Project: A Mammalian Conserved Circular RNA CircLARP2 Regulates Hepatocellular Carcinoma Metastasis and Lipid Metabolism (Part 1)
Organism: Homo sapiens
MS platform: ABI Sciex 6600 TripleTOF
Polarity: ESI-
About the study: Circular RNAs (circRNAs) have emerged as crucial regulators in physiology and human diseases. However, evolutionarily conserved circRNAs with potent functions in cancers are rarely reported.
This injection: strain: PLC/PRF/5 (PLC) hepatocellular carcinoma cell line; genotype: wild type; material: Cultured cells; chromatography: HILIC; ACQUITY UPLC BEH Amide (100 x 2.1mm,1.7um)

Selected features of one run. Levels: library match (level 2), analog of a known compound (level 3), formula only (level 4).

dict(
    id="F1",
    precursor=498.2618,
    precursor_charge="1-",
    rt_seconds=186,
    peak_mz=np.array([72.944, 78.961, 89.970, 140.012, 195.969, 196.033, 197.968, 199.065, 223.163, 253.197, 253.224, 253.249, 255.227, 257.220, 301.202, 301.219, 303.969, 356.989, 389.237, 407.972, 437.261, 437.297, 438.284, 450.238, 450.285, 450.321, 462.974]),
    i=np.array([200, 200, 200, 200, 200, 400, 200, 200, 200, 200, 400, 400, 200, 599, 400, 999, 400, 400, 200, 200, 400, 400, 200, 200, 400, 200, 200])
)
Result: lysophosphatidylethanolamine; LPE 20:5; C25H42NO7P; [M-H]-.
Assigned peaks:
- 140.012 C2H7NO4P-
- 253.197 C19H25-
- 301.219 C20H29O2-
- 450.238 C24H37NO5P-

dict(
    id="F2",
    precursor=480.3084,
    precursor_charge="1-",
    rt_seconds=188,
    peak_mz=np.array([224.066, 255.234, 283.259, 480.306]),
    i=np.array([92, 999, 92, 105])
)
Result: Composition C23H47NO7P-; not identified further. Likely class: Glycerophospholipids.
Assigned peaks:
- 255.234 C16H31O2-
- 480.306 C23H47NO7P- precursor

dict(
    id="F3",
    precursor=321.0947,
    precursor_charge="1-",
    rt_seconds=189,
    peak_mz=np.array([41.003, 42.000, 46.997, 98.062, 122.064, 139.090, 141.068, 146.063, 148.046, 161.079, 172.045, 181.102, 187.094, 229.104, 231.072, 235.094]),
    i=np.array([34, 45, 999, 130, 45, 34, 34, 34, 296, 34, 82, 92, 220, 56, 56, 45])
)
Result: Composition C12H21N2O4S2-; not identified further. Likely class: Carboxylic acids and derivatives.
Assigned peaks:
- 42.000 CNO-
- 46.997 CH3S-
- 98.062 C5H8NO-
- 122.064 C4H12NOS-
- 172.045 C7H10NO2S-
- 181.102 C6H17N2O2S-
- 231.072 C10H15O4S-
- 235.094 C9H19N2OS2-

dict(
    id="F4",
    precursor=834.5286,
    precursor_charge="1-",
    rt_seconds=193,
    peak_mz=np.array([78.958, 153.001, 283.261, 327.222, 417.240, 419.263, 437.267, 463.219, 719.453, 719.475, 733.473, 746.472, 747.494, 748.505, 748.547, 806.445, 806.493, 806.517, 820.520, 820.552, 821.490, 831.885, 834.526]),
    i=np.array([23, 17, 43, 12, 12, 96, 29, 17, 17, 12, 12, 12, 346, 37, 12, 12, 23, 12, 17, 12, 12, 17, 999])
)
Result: Composition C46H77NO10P-; not identified further. Likely class: Glycerophospholipids.
Assigned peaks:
- 78.958 O3P-
- 747.494 C43H72O8P-
- 806.493 C44H73NO10P-
- 820.520 C45H75NO10P-
- 834.526 C46H77NO10P- precursor

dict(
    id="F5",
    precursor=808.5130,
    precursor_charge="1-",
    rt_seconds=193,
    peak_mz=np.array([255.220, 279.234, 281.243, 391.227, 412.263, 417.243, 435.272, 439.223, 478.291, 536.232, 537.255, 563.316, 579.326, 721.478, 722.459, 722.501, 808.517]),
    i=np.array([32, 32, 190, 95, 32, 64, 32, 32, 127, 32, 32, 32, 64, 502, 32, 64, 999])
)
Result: C44H75NO10P-; most likely C44H76NO10P as [M-H]-. No structure assigned. Likely class: Glycerophospholipids.
Assigned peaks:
- 279.234 C18H31O2-
- 478.291 C23H45NO7P-
- 563.316 C31H48O7P-
- 579.326 C28H52O10P-
- 721.478 C41H70O8P-
- 808.517 C44H75NO10P- precursor

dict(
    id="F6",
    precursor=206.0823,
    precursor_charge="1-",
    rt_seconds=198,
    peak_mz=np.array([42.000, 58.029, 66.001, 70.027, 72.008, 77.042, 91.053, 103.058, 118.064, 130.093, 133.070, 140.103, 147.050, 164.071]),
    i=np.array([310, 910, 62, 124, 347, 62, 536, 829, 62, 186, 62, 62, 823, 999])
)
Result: Neutral formula C11H13NO3 ([M-H]-); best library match N-acetylphenylalanine, SMILES CC(=O)NC(Cc1ccccc1)C(=O)O. Compound class: Carboxylic acids and derivatives.
Assigned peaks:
- 42.000 CNO- cyanate
- 58.029 C2H4NO-
- 72.008 C2H2NO2-
- 164.071 C9H10NO2-

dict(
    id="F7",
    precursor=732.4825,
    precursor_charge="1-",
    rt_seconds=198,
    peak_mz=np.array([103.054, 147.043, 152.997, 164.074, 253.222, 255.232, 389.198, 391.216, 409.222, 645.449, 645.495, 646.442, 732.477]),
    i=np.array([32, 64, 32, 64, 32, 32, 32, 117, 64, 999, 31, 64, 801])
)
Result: C38H71NO10P-; most likely C38H72NO10P as [M-H]-. No structure assigned. Likely class: Glycerophospholipids.
Assigned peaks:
- 409.222 C22H33O7-
- 645.449 C35H66O8P-
- 646.442 C34H65NO8P-
- 732.477 C38H71NO10P- precursor

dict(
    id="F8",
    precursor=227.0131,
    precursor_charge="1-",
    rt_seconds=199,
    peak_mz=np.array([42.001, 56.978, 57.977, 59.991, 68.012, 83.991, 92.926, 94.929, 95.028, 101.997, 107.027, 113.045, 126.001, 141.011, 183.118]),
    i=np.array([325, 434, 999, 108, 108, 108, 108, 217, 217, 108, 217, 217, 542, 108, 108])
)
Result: C8H7N2O4S-; most likely C8H8N2O4S as [M-H]-. No structure assigned. Likely class: Carboxylic acids and derivatives.
Assigned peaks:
- 57.977 CNS-
- 59.991 CH2NS-
- 83.991 C3H2NS-
- 126.001 C5H4NOS-
- 141.011 C5H5N2OS-

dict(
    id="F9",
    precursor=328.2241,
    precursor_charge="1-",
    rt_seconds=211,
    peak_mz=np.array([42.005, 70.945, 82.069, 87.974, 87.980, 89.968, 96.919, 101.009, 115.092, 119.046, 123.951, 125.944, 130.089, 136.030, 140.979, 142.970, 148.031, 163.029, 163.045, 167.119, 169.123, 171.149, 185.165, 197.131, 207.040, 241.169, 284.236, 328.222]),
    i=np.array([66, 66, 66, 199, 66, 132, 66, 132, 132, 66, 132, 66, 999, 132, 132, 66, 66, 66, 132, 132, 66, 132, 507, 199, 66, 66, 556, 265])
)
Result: C16H30N3O4-; most likely C16H31N3O4 as [M-H]-. No structure assigned.
Chance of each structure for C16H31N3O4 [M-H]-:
- Val-Val-Ile, CCC(C)C(NC(=O)C(NC(=O)C(N)C(C)C)C(C)C)C(=O)O, p=5%
- Val-Val-Leu, CC(C)CC(NC(=O)C(NC(=O)C(N)C(C)C)C(C)C)C(=O)O, p=5%
- none of these, p=90%
Assigned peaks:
- 119.046 C3H7N2O3-
- 130.089 C6H12NO2-
- 167.119 C9H15N2O-
- 169.123 C10H17O2-
- 171.149 C9H19N2O-
- 185.165 C10H21N2O-
- 197.131 C10H17N2O2-
- 284.236 C15H30N3O2-
- 328.222 C16H30N3O4- precursor

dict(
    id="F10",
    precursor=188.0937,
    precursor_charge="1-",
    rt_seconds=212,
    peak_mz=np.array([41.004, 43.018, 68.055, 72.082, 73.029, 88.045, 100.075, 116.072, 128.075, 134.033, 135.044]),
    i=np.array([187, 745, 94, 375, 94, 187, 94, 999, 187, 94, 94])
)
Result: Composition C8H14NO4-; not identified further. Likely class: Carboxylic acids and derivatives.
Assigned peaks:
- 41.004 C2HO-
- 43.018 C2H3O-
- 72.082 C4H10N-
- 73.029 C3H5O2-
- 116.072 C5H10NO2-
- 135.044 C8H7O2-

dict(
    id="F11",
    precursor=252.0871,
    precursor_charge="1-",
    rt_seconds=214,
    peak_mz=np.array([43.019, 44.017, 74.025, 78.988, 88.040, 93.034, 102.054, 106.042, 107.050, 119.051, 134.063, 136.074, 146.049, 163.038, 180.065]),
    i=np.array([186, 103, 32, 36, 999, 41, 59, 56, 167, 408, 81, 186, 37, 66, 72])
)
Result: [M-H]- of C12H15NO5. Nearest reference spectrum N-Lactoyl-tyrosine (N-Lac-Tyr), c1(CC(N=C(O)C(C)O)C(=O)O)ccc(O)cc1; the fit is partial, so an isomer is as likely. (Carboxylic acids and derivatives).
Assigned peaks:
- 74.025 C2H4NO2-
- 88.040 C3H6NO2-
- 93.034 C6H5O-
- 107.050 C7H7O-
- 119.051 C8H7O-
- 134.063 C8H8NO-
- 180.065 C9H10NO3-

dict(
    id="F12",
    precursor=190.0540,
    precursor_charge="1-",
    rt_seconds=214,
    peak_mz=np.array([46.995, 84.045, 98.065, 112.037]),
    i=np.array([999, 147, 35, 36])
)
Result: Putatively N-acetyl-dl-methionine (C7H13NO3S, [M-H]-): CSCCC(NC(C)=O)C(=O)O. Compound class: Organic acids and derivatives > Carboxylic acids and derivatives.
Assigned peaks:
- 46.995 CH3S-
- 84.045 C4H6NO-

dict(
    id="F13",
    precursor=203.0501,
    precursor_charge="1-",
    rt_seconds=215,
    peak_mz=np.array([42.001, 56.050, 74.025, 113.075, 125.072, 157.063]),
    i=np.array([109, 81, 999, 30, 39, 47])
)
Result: C7H11N2O3S-; most likely C7H12N2O3S as [M-H]-. No structure assigned. Likely class: Carboxylic acids and derivatives.
Chance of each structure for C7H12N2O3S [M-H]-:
- O=C(O)CNC(=O)C1CCSCN1 (in silico), p=13%
- 2-[(2-methyl-1,3-thiazolidine-4-carbonyl)amino]acetic acid, CC1NC(C(=O)NCC(=O)O)CS1, p=6%
- none of these, p=81%
Assigned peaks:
- 56.050 C3H6N-
- 74.025 C2H4NO2-
- 157.063 C6H9N2O3-

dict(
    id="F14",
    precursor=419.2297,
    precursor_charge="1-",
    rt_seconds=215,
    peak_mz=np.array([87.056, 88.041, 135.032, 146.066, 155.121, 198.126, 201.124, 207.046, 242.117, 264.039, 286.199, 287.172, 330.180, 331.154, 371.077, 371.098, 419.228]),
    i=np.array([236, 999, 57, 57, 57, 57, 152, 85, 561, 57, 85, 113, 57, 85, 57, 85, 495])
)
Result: C21H31N4O5-; most likely C21H32N4O5 as [M-H]-. No structure assigned. Likely class: Polypeptides.
Chance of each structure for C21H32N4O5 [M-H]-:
- CC(C)CC(NC(=O)C(Cc1ccccc1)NC(=O)C(C)N)C(=O)NC(C)C(=O)O (in silico), p=12%
- CCC(C)C(NC(=O)C(Cc1ccccc1)NC(=O)C(C)N)C(=O)NC(C)C(=O)O (in silico), p=5%
- none of these, p=83%
Assigned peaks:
- 87.056 C3H7N2O-
- 88.041 C3H6NO2-
- 201.124 C9H17N2O3-
- 242.117 C15H16NO2-
- 287.172 C12H23N4O4-
- 330.180 C18H24N3O3-
- 419.228 C21H31N4O5- precursor

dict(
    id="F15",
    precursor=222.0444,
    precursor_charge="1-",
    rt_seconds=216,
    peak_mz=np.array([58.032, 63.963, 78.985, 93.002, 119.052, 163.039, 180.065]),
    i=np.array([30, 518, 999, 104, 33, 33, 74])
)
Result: Composition C7H12NO5S-; not identified further. Likely class: Carboxylic acids and derivatives.
Assigned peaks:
- 78.985 CH3O2S-
- 93.002 C2H5O2S-

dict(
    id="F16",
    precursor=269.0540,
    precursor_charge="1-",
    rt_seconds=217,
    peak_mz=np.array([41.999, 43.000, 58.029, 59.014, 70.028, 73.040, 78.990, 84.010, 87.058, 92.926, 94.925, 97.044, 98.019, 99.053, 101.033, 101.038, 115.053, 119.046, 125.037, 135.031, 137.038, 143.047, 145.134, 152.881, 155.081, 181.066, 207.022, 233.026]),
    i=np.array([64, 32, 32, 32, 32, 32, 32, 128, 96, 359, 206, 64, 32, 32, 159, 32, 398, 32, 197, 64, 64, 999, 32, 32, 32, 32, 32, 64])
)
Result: Composition C8H14ClN2O6-; not identified further.
Assigned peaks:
- 41.999 CNO-
- 84.010 C3H2NO2-
- 87.058 C3H7N2O-
- 115.053 C4H7N2O2-
- 125.037 C4H10ClO2-
- 135.031 C4H7O5-
- 137.038 C5H10ClO2-
- 143.047 C5H7N2O3-

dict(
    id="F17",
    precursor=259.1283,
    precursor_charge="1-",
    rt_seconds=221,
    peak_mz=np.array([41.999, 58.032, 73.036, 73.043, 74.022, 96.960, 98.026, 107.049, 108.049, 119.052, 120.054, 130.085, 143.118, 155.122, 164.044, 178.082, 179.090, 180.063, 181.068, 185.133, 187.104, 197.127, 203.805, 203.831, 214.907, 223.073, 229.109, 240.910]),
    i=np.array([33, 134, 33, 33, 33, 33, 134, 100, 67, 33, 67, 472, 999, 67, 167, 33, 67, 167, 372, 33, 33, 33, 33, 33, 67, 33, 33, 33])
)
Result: C11H19N2O5-; most likely C11H20N2O5 as [M-H]-. No structure assigned. Likely class: Carboxylic acids and derivatives.
Assigned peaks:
- 98.026 C4H4NO2-
- 107.049 C7H7O-
- 143.118 C7H15N2O-

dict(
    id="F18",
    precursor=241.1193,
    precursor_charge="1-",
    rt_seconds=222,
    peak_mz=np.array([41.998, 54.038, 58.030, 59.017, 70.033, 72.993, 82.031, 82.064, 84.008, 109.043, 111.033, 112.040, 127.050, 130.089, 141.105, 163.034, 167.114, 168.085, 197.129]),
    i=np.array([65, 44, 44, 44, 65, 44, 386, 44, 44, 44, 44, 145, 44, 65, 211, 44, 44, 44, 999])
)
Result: C11H17N2O4-; most likely C11H18N2O4 as [M-H]-. No structure assigned. Likely class: Carboxylic acids and derivatives.
Chance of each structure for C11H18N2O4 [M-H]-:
- Pyroglutamylleucine, CC(C)CC(NC(=O)C1CCC(=O)N1)C(=O)O, p=41%
- PyroglutamylIsoleucine, CCC(C)C(NC(=O)C1CCC(=O)N1)C(=O)O, p=28%
- 2-[(5-oxopyrrolidine-2-carbonyl)amino]hexanoic acid, CCCCC(NC(=O)C1CCC(=O)N1)C(=O)O, p=5%
- none of these, p=26%
Assigned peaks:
- 41.998 CNO-
- 58.030 C2H4NO-
- 72.993 C2HO3-
- 82.031 C4H4NO-
- 84.008 C3H2NO2-
- 112.040 C5H6NO2-
- 127.050 C5H7N2O2-
- 130.089 C6H12NO2-
- 141.105 C7H13N2O-
- 197.129 C10H17N2O2-
